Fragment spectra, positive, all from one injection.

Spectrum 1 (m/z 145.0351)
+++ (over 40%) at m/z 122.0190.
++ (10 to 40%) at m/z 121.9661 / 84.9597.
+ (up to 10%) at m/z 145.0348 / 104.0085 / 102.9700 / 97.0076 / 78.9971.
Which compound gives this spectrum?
Not annotated. Observed at 2.1 min.

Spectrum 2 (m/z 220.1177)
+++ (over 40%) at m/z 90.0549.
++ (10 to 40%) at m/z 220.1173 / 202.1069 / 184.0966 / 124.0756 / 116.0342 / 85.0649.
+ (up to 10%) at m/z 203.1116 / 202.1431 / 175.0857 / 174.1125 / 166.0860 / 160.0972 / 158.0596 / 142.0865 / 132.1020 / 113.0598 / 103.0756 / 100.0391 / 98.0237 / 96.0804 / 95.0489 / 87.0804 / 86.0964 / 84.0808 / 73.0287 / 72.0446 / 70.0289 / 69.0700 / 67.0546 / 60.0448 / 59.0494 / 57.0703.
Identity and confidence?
C9H17NO5, seen as [M+H]+. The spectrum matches pantothenic acid, CC(C)(CO)C(O)C(=O)NCCC(=O)O (MSI level 2). Belongs to Organic oxygen compounds / Organooxygen compounds. Observed at 0.5 min.
Peak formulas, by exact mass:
- 57.0703 = C4H9+
- 59.0494 = C3H7O+
- 67.0546 = C5H7+
- 69.0700 = C5H9+
- 70.0289 = C3H4NO+
- 72.0446 = C3H6NO+
- 73.0287 = C3H5O2+
- 85.0649 = C5H9O+
- 86.0964 = C5H12N+
- 87.0804 = C5H11O+
- 90.0549 = C3H8NO2+
- 95.0489 = C6H7O+
- 98.0237 = C4H4NO2+
- 100.0391 = C4H6NO2+
- 103.0756 = C5H11O2+ from *C(O)C(C)(C)CO
- 113.0598 = C6H9O2+
- 116.0342 = C4H6NO3+ from *C(=O)NCCC(=O)O
- 124.0756 = C7H10NO+ (C2H8O4 lost)
- 142.0865 = C7H12NO2+ (C2H6O3 lost)
- 160.0972 = C7H14NO3+ from *CNC(=O)C(O)C(C)(C)CO
- 166.0860 = C9H12NO2+ (3 H2O lost)
- 174.1125 = C8H16NO3+ (CH2O2 lost)
- 184.0966 = C9H14NO3+ (2 H2O lost)
- 202.1069 = C9H16NO4+ (H2O lost)
- 220.1173 = C9H18NO5+ precursor

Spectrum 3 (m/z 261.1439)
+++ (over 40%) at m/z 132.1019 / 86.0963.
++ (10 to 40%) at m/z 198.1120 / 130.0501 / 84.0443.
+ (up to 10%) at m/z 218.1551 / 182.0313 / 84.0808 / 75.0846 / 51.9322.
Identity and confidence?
C11H20N2O5, seen as [M+H]+. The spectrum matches gamma-Glutamylleucine, CC(C)CC(N=C(O)CCC(N)C(=O)O)C(=O)O (MSI level 2). Isomers are not excluded. Belongs to Organic acids and derivatives / Carboxylic acids and derivatives. Observed at 1.0 min.
Peak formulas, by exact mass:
- 84.0443 = C4H6NO+
- 86.0963 = C5H12N+
- 130.0501 = C5H8NO3+
- 132.1019 = C6H14NO2+
- 198.1120 = C10H16NO3+ (CH5NO2 lost)

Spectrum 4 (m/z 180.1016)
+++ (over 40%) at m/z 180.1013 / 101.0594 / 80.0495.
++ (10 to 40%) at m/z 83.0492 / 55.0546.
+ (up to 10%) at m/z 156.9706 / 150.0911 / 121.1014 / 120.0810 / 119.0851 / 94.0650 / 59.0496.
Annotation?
The ion is C10H14NO2+. Observed at 2.4 min.
Chance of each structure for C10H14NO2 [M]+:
- 29% carboxybutylpyridinium, O=C(O)CCCC[n+]1ccccc1
- 71% not listed
Peak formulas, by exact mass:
- 55.0546 = C4H7+
- 59.0496 = C3H7O+
- 80.0495 = C5H6N+
- 83.0492 = C5H7O+ (C5H7NO lost)
- 94.0650 = C6H8N+ (C4H6O2 lost)
- 101.0594 = C5H9O2+ (C5H5N lost)
- 119.0851 = C9H11+ (CH3NO2 lost)
- 120.0810 = C8H10N+ (C2H4O2 lost)
- 150.0911 = C9H12NO+ (CH2O lost)
- 180.1013 = C10H14NO2+ precursor

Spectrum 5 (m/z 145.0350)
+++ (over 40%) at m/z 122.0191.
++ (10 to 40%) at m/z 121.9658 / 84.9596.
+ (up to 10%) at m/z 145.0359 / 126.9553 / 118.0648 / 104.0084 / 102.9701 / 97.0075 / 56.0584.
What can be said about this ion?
Unassigned. Observed at 1.1 min.

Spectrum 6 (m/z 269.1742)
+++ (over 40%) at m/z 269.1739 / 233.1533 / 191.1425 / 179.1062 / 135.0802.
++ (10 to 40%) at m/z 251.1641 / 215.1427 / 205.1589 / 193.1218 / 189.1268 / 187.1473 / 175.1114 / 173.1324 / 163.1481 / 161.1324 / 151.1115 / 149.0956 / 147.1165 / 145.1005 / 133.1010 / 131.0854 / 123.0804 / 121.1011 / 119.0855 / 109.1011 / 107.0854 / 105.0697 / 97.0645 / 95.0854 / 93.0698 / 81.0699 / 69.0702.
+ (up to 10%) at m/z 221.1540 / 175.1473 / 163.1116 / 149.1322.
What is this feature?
C15H25O4+; most likely C15H24O4 as [M+H]+. No structure assigned. Observed at 2.4 min.
Chance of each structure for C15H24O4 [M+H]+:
- 8% Deoxydihydro-artemisinin, CC1CCC2C(C)C(O)OC3OC4(C)CCC1C32O4
- 3% CC1CCC2C(C)COC3OC4(C)CCC1C32OO4
- 89% not listed
Peak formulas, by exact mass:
- 69.0702 = C5H9+
- 81.0699 = C6H9+
- 93.0698 = C7H9+
- 95.0854 = C7H11+
- 97.0645 = C6H9O+
- 105.0697 = C8H9+
- 107.0854 = C8H11+
- 109.1011 = C8H13+
- 119.0855 = C9H11+
- 121.1011 = C9H13+
- 123.0804 = C8H11O+
- 131.0854 = C10H11+
- 133.1010 = C10H13+
- 135.0802 = C9H11O+
- 145.1005 = C11H13+
- 147.1165 = C11H15+
- 149.0956 = C10H13O+
- 149.1322 = C11H17+
- 151.1115 = C10H15O+
- 161.1324 = C12H17+
- 163.1116 = C11H15O+
- 163.1481 = C12H19+
- 173.1324 = C13H17+ (C2H8O4 lost)
- 175.1114 = C12H15O+ (C3H10O3 lost)
- 175.1473 = C13H19+ (C2H6O4 lost)
- 179.1062 = C11H15O2+ (C4H10O2 lost)
- 187.1473 = C14H19+ (CH6O4 lost)
- 189.1268 = C13H17O+ (C2H8O3 lost)
- 191.1425 = C13H19O+ (C2H6O3 lost)
- 193.1218 = C12H17O2+ (C3H8O2 lost)
- 205.1589 = C14H21O+ (CH2O2 + H2O lost)
- 215.1427 = C15H19O+ (3 H2O lost)
- 221.1540 = C14H21O2+ (CH4O2 lost)
- 233.1533 = C15H21O2+ (2 H2O lost)
- 251.1641 = C15H23O3+ (H2O lost)
- 269.1739 = C15H25O4+ precursor

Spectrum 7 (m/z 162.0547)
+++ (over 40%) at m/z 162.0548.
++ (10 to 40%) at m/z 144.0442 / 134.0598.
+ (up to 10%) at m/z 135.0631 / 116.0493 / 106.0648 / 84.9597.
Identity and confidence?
C9H8NO2+; most likely C9H7NO2 as [M+H]+. No structure assigned. Observed at 1.6 min.
Peak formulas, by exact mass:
- 106.0648 = C7H8N+ (C2O2 lost)
- 116.0493 = C8H6N+ (CH2O2 lost)
- 134.0598 = C8H8NO+ (CO lost)
- 144.0442 = C9H6NO+ (H2O lost)
- 162.0548 = C9H8NO2+ precursor

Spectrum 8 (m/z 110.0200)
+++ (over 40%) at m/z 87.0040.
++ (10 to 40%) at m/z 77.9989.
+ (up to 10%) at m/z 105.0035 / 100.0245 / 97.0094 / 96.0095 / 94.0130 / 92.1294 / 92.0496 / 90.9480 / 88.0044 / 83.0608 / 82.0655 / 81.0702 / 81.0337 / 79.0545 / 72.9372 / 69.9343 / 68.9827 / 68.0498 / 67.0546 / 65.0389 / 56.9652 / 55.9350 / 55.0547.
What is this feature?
No annotation. Observed at 0.6 min.

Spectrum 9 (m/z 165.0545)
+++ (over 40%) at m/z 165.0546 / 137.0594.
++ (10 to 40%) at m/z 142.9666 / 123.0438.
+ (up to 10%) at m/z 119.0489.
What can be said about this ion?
The ion is C9H9O3+. Observed at 1.1 min.
Peak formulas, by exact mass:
- 123.0438 = C7H7O2+ (C2H2O lost)
- 137.0594 = C8H9O2+ (CO lost)
- 165.0546 = C9H9O3+ precursor

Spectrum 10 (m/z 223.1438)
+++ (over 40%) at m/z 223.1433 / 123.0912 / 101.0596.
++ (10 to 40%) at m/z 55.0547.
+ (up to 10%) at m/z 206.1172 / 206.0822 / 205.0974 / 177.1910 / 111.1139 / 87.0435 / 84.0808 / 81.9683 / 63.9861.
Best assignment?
Tentative composition C12H19N2O2+. Observed at 0.5 min.
Peak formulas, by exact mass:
- 55.0547 = C4H7+
- 84.0808 = C5H10N+
- 87.0435 = C4H7O2+
- 101.0596 = C5H9O2+
- 123.0912 = C7H11N2+
- 206.1172 = C12H16NO2+ (NH3 lost)
- 223.1433 = C12H19N2O2+ precursor

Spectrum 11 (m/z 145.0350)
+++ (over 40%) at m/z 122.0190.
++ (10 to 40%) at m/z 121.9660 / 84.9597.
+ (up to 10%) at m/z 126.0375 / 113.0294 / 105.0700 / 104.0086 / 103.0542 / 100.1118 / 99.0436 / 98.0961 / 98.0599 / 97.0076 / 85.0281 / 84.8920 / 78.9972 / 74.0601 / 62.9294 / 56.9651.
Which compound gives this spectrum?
No confident match or formula. Observed at 0.6 min.

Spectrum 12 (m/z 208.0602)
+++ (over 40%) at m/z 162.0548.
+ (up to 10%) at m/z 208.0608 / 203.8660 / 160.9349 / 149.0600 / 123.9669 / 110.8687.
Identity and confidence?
The ion is C10H10NO4+. Observed at 2.0 min.
Chance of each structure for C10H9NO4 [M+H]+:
- 11% 6,8-dihydroxy-3,4-dihydroisoquinoline-3-carboxylic acid, O=C(O)C1Cc2cc(O)cc(O)c2C=N1
- 4% 2-(3,4-dihydroxy-1H-indol-2-yl)acetic acid, O=C(O)Cc1[nH]c2cccc(O)c2c1O
- 3% 2-(5,7-dihydroxy-1H-indol-3-yl)acetic acid, O=C(O)Cc1c[nH]c2c(O)cc(O)cc12
- 82% not listed
Peak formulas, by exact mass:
- 149.0600 = C9H9O2+ (CHNO2 lost)
- 162.0548 = C9H8NO2+ (CH2O2 lost)
- 208.0608 = C10H10NO4+ precursor

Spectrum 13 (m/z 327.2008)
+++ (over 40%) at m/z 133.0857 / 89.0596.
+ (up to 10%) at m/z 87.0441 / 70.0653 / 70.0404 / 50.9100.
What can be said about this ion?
[M+H]+ of C14H30O8: heptaethylene glycol, OCCOCCOCCOCCOCCOCCOCCO. Class: Organooxygen compounds. Observed at 2.3 min.
Chance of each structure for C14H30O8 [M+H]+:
- 98% heptaethylene glycol, OCCOCCOCCOCCOCCOCCOCCO
- 2% not listed
Peak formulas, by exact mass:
- 87.0441 = C4H7O2+
- 89.0596 = C4H9O2+ from *CCOCCO
- 133.0857 = C6H13O3+ from *CCOCCOCCO

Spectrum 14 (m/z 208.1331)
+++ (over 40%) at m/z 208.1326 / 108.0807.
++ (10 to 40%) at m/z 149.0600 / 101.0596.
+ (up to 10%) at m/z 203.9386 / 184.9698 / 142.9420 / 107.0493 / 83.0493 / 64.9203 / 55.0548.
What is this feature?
The ion is C12H18NO2+. Observed at 0.6 min.
Peak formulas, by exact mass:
- 55.0548 = C4H7+
- 83.0493 = C5H7O+
- 101.0596 = C5H9O2+
- 107.0493 = C7H7O+
- 108.0807 = C7H10N+
- 149.0600 = C9H9O2+ (C3H9N lost)
- 208.1326 = C12H18NO2+ precursor

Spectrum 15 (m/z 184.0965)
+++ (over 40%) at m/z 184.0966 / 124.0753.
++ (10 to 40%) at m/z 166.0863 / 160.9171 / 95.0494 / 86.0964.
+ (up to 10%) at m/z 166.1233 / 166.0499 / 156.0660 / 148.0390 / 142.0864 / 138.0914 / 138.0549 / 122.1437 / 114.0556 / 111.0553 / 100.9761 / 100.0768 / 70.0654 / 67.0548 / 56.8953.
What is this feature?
The ion is C9H14NO3+. Observed at 0.5 min.
Peak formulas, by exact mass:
- 67.0548 = C5H7+
- 70.0654 = C4H8N+
- 86.0964 = C5H12N+ (C4H2O3 lost)
- 95.0494 = C6H7O+ (C3H7NO2 lost)
- 114.0556 = C5H8NO2+ (C4H6O lost)
- 124.0753 = C7H10NO+ (C2H4O2 lost)
- 138.0549 = C7H8NO2+ (C2H6O lost)
- 138.0914 = C8H12NO+ (CH2O2 lost)
- 142.0864 = C7H12NO2+ (C2H2O lost)
- 156.0660 = C7H10NO3+ (C2H4 lost)
- 166.0863 = C9H12NO2+ (H2O lost)
- 184.0966 = C9H14NO3+ precursor

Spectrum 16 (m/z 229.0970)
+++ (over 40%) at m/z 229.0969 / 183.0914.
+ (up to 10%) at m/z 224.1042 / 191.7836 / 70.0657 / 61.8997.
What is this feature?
C13H13N2O2+; most likely C13H12N2O2 as [M+H]+. No structure assigned. Observed at 2.3 min.
Peak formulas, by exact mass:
- 183.0914 = C12H11N2+ (CH2O2 lost)
- 229.0969 = C13H13N2O2+ precursor

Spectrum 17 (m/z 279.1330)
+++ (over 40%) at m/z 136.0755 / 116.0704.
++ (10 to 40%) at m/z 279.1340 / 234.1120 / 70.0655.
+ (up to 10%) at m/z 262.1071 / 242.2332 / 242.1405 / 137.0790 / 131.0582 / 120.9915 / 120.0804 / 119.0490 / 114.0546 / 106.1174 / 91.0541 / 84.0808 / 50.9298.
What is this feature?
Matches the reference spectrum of tyrosyl-proline. Formula C14H18N2O4, ion [M+H]+, structure NC(Cc1ccc(O)cc1)C(=O)N1CCCC1C(=O)O. (Carboxylic acids and derivatives). Observed at 0.6 min.
Peak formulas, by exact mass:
- 70.0655 = C4H8N+ pyrrolinium (proline/pyrrolidine immonium)
- 84.0808 = C5H10N+
- 91.0541 = C7H7+ benzyl/tropylium
- 114.0546 = C5H8NO2+ from *N1CCCC1C(=O)O
- 116.0704 = C5H10NO2+ from *N1CCCC1C(=O)O
- 119.0490 = C8H7O+
- 120.0804 = C8H10N+ phenylalanine immonium
- 136.0755 = C8H10NO+ tyrosine immonium
- 234.1120 = C13H16NO3+ (CH3NO lost)
- 262.1071 = C14H16NO4+ (NH3 lost)
- 279.1340 = C14H19N2O4+ precursor

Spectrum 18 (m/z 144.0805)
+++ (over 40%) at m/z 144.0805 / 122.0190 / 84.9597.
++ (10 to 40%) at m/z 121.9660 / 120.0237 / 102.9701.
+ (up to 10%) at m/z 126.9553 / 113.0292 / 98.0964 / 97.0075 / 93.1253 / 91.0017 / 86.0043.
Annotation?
Not annotated. Observed at 0.9 min.

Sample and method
Organism or sample type: Mus musculus
Instrument: Q Exactive
Time: surgery
Sleep: sleep deprivation
Strain: C57BL/6N
Material: stool
Latitude and longitude as deposited: 42.06 N, 87.67 W
Treatment: BBS (control)
Method: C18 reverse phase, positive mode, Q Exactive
Extract: methanol-water (1:1)
Data set: ONR Primary - Stool
